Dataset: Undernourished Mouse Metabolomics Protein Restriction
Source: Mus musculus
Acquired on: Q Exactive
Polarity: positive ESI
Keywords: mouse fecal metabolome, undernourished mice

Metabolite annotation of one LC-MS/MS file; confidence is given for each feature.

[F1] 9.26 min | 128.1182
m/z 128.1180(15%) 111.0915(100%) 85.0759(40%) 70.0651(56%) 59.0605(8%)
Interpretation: Ion formula C6H14N3+; adduct and structure open. Estimated probability 1.00.
Ranked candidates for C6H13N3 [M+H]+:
2-(2-methyl-4,5-dihydroimidazol-1-yl)ethanamine, CC1=NCCN1CCN 0.10
other 0.90
Fragment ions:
59.0605 = C2H7N2+ loss of C4H7N
70.0651 = C4H8N+ loss of C2H6N2
85.0759 = C4H9N2+ loss of C2H5N
111.0915 = C6H11N2+ loss of NH3
128.1180 = C6H14N3+ (precursor)

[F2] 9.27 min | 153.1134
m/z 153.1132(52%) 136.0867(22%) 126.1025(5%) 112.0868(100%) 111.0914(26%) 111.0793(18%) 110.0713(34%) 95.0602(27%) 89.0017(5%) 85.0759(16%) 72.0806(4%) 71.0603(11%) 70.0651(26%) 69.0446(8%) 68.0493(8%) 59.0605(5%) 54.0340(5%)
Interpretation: Ion formula C7H13N4+; adduct and structure open. Estimated probability 1.00.
Fragment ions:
54.0340 = C3H4N+ loss of C4H9N3
59.0605 = C2H7N2+ loss of C5H6N2
68.0493 = C4H6N+ loss of C3H7N3
69.0446 = C3H5N2+ loss of C4H8N2
70.0651 = C4H8N+ loss of C3H5N3
71.0603 = C3H7N2+ loss of C4H6N2
85.0759 = C4H9N2+ loss of C3H4N2
95.0602 = C5H7N2+ loss of C2H6N2
110.0713 = C5H8N3+ loss of C2H5N
111.0914 = C6H11N2+ loss of CH2N2
112.0868 = C5H10N3+ loss of C2H3N
126.1025 = C6H12N3+ loss of HCN
136.0867 = C7H10N3+ loss of NH3
153.1132 = C7H13N4+ (precursor)

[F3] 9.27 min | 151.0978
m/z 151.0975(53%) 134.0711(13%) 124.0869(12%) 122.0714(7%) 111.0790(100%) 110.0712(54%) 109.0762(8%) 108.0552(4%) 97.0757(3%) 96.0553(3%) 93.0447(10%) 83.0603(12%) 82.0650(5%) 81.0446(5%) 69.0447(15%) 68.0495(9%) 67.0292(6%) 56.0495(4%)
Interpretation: Ion formula C7H11N4+; adduct and structure open. Estimated probability 1.00.
Fragment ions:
67.0292 = C3H3N2+ loss of C4H8N2
68.0495 = C4H6N+ loss of C3H5N3
69.0447 = C3H5N2+ loss of C4H6N2
81.0446 = C4H5N2+ loss of C3H6N2
82.0650 = C5H8N+ loss of C2H3N3
83.0603 = C4H7N2+ loss of C3H4N2
93.0447 = C5H5N2+ loss of C2H6N2
109.0762 = C6H9N2+ loss of CH2N2
110.0712 = C5H8N3+ loss of C2H3N
122.0714 = C6H8N3+ loss of CH3N
124.0869 = C6H10N3+ loss of HCN
134.0711 = C7H8N3+ loss of NH3
151.0975 = C7H11N4+ (precursor)

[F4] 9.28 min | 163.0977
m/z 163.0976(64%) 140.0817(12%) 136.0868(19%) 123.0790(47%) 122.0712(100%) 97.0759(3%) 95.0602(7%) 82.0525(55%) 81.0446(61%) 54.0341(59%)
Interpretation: Ion formula C8H11N4+; adduct and structure open. Estimated probability 1.00.
Fragment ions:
54.0341 = C3H4N+ loss of C5H7N3
81.0446 = C4H5N2+ loss of C4H6N2
95.0602 = C5H7N2+ loss of C3H4N2
122.0712 = C6H8N3+ loss of C2H3N
123.0790 = C6H9N3+•
136.0868 = C7H10N3+ loss of HCN
163.0976 = C8H11N4+ (precursor)

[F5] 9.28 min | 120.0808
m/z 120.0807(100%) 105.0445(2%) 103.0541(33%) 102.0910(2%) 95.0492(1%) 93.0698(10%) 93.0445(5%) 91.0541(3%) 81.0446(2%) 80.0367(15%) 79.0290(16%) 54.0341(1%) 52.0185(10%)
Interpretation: Ion formula C8H10N+; adduct and structure open. Estimated probability 1.00.
Fragment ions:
52.0185 = C3H2N+ loss of C5H8
91.0541 = C7H7+ loss of CH3N
93.0698 = C7H9+ loss of HCN
103.0541 = C8H7+ loss of NH3
120.0807 = C8H10N+ (precursor)

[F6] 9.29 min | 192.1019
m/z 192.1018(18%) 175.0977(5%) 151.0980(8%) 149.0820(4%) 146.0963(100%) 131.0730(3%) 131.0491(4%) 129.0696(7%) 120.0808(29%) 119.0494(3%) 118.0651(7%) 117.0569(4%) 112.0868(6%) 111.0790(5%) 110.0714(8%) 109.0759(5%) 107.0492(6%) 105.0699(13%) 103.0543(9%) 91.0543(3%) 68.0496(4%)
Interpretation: Ion formula C11H14NO2+; adduct and structure open. Estimated probability 1.00.
Fragment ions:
103.0543 = C8H7+ loss of C3H7NO2
105.0699 = C8H9+ loss of C3H5NO2
107.0492 = C7H7O+ loss of C4H7NO
118.0651 = C8H8N+ loss of C3H6O2
120.0808 = C8H10N+ loss of C3H4O2
129.0696 = C10H9+ loss of CH5NO2
146.0963 = C10H12N+ loss of CH2O2
192.1018 = C11H14NO2+ (precursor)

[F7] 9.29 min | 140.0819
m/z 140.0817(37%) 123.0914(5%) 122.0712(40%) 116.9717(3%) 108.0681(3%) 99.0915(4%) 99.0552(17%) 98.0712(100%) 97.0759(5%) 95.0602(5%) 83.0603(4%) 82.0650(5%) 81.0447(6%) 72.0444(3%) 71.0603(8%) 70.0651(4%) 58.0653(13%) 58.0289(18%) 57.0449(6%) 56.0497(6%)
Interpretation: Likely formula C6H9N3O ([M+H]+, ion C6H10N3O+). Estimated probability 0.85.
Fragment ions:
56.0497 = C3H6N+ loss of C3H4N2O
57.0449 = C2H5N2+ loss of C4H5NO
58.0289 = C2H4NO+ loss of C4H6N2
58.0653 = C3H8N+ loss of C3H2N2O
70.0651 = C4H8N+ loss of C2H2N2O
71.0603 = C3H7N2+ loss of C3H3NO
81.0447 = C4H5N2+ loss of C2H5NO
82.0650 = C5H8N+ loss of CH2N2O
83.0603 = C4H7N2+ loss of C2H3NO
95.0602 = C5H7N2+ loss of CH3NO
97.0759 = C5H9N2+ loss of HNCO
98.0712 = C4H8N3+ loss of C2H2O
99.0552 = C4H7N2O+ loss of C2H3N
122.0712 = C6H8N3+ loss of H2O
140.0817 = C6H10N3O+ (precursor)

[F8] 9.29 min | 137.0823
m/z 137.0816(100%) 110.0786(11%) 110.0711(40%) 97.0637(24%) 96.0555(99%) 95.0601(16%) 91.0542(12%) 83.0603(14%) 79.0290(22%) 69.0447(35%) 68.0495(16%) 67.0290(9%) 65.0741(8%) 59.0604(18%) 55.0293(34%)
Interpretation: Ion formula C6H9N4+; adduct and structure open. Estimated probability 1.00.
Fragment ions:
55.0293 = C2H3N2+ loss of C4H6N2
59.0604 = C2H7N2+ loss of C4H2N2
67.0290 = C3H3N2+ loss of C3H6N2
68.0495 = C4H6N+ loss of C2H3N3
69.0447 = C3H5N2+ loss of C3H4N2
79.0290 = C4H3N2+ loss of C2H6N2
83.0603 = C4H7N2+ loss of C2H2N2
95.0601 = C5H7N2+ loss of CH2N2
96.0555 = C4H6N3+ loss of C2H3N
110.0711 = C5H8N3+ loss of HCN
137.0816 = C6H9N4+ (precursor)

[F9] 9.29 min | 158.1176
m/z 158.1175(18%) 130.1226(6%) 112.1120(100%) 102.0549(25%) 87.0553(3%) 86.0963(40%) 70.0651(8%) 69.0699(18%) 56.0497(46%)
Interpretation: Likely formula C8H15NO2 ([M+H]+, ion C8H16NO2+). Class: Carboxylic acids and derivatives. Estimated probability 0.87.
Ranked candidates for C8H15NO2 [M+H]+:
2-(ethenylamino)-4-methylpentanoic acid, C=CNC(CC(C)C)C(=O)O 0.13
2-methyl-4-(2-methylpropyl)-1,3-oxazolidin-5-one, CC(C)CC1NC(C)OC1=O 0.04
other 0.83
Fragment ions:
56.0497 = C3H6N+ loss of C5H10O2
69.0699 = C5H9+ loss of C3H7NO2
70.0651 = C4H8N+ loss of C4H8O2
86.0963 = C5H12N+ loss of C3H4O2
102.0549 = C4H8NO2+ loss of C4H8
112.1120 = C7H14N+ loss of CH2O2
130.1226 = C7H16NO+ loss of CO
158.1175 = C8H16NO2+ (precursor)

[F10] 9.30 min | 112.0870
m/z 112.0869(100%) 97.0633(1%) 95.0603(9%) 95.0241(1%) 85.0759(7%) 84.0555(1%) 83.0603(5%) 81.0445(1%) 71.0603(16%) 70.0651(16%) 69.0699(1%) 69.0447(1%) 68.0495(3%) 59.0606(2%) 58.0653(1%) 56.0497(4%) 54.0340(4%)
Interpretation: Ion formula C5H10N3+; adduct and structure open. Estimated probability 1.00.
Fragment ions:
54.0340 = C3H4N+ loss of C2H6N2
56.0497 = C3H6N+ loss of C2H4N2
58.0653 = C3H8N+ loss of C2H2N2
59.0606 = C2H7N2+ loss of C3H3N
68.0495 = C4H6N+ loss of CH4N2
69.0447 = C3H5N2+ loss of C2H5N
70.0651 = C4H8N+ loss of CH2N2
71.0603 = C3H7N2+ loss of C2H3N
81.0445 = C4H5N2+ loss of CH5N
83.0603 = C4H7N2+ loss of CH3N
84.0555 = C3H6N3+ loss of C2H4
85.0759 = C4H9N2+ loss of HCN
95.0603 = C5H7N2+ loss of NH3
112.0869 = C5H10N3+ (precursor)

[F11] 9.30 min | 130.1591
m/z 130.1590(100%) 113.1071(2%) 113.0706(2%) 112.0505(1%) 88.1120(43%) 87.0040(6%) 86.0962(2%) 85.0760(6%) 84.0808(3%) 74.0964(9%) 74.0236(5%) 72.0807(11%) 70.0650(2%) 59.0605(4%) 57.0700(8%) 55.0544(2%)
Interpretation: Ion formula C8H20N+; adduct and structure open. Class: Organonitrogen compounds. Estimated probability 1.00.
Fragment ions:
57.0700 = C4H9+ loss of C4H11N
72.0807 = C4H10N+ loss of C4H10
74.0964 = C4H12N+ loss of C4H8
86.0962 = C5H12N+ loss of C3H8
88.1120 = C5H14N+ loss of C3H6
130.1590 = C8H20N+ (precursor)

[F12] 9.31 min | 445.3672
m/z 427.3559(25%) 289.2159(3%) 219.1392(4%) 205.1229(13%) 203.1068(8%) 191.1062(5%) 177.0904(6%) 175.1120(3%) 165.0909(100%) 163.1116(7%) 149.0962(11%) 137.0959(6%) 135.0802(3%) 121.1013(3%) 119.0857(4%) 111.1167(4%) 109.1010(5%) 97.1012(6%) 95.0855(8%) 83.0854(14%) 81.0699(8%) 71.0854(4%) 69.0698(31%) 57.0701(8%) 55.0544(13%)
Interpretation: Ion formula C29H49O3+; adduct and structure open. Class: Prenol lipids. Estimated probability 1.00.
Fragment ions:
55.0544 = C4H7+
57.0701 = C4H9+
69.0698 = C5H9+
81.0699 = C6H9+
83.0854 = C6H11+
95.0855 = C7H11+
97.1012 = C7H13+
109.1010 = C8H13+
119.0857 = C9H11+
137.0959 = C9H13O+
149.0962 = C10H13O+
163.1116 = C11H15O+
165.0909 = C10H13O2+
177.0904 = C11H13O2+
191.1062 = C12H15O2+
203.1068 = C13H15O2+
205.1229 = C13H17O2+
427.3559 = C29H47O2+ loss of H2O
